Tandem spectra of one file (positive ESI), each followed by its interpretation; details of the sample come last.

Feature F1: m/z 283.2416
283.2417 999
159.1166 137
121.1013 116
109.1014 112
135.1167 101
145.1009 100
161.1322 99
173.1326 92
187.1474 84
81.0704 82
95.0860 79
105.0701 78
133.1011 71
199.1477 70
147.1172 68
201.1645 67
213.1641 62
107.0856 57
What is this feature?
Composition C21H31+; not identified further. Elutes at 3.8 min.
Annotated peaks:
81.0704 = C6H9+
95.0860 = C7H11+
105.0701 = C8H9+
107.0856 = C8H11+
109.1014 = C8H13+
121.1013 = C9H13+
133.1011 = C10H13+
135.1167 = C10H15+
145.1009 = C11H13+
147.1172 = C11H15+
159.1166 = C12H15+
161.1322 = C12H17+
173.1326 = C13H17+
199.1477 = C15H19+ (loss of C6H12)
201.1645 = C15H21+ (loss of C6H10)
213.1641 = C16H21+ (loss of C5H10)
283.2417 = C21H31+ (precursor)
Candidates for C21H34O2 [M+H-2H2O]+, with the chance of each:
C=CC1CCC2C3C(O)CC4CC(O)CCC4(C)C3CCC12C 0.08
C=CC1CCC2C3CCC4CC(O)CCC4(C)C3CC(O)C12C 0.08
not listed 0.84

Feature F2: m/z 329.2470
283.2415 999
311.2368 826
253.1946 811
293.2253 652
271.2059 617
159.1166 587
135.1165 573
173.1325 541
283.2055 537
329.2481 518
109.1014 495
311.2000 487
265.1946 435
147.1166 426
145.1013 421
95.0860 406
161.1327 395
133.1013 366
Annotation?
Composition C22H33O2+; not identified further. Elutes at 3.8 min.
Annotated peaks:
95.0860 = C7H11+
109.1014 = C8H13+
133.1013 = C10H13+
135.1165 = C10H15+
145.1013 = C11H13+
147.1166 = C11H15+
159.1166 = C12H15+
161.1327 = C12H17+
173.1325 = C13H17+
253.1946 = C19H25+ (loss of C3H8O2)
265.1946 = C20H25+ (loss of C2H8O2)
271.2059 = C19H27O+ (loss of C3H6O)
283.2055 = C20H27O+ (loss of C2H6O)
283.2415 = C21H31+ (loss of CH2O2)
311.2368 = C22H31O+ (loss of H2O)
329.2481 = C22H33O2+ (precursor)

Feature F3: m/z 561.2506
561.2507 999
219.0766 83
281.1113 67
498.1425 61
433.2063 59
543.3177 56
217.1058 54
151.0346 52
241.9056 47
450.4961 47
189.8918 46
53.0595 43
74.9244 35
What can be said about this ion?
Not annotated. Elutes at 3.8 min.

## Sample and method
Source: Rattus norvegicus
Acquired on: Q Exactive
Study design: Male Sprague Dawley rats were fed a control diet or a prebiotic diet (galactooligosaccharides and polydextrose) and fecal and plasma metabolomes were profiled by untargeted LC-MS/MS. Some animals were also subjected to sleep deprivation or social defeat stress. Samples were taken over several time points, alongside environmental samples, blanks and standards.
Run details: time: time point 3; treatment: control diet; latitude and longitude as deposited: 42.06 N, 87.67 W; method: C18 reverse phase, positive mode, Q Exactive; strain: Sprague Dawley; material: feces; sleep: sleep deprivation; extract: methanol-water methanol-water (1:1)
Title: ONR Primary - Stool and Plasma
Repository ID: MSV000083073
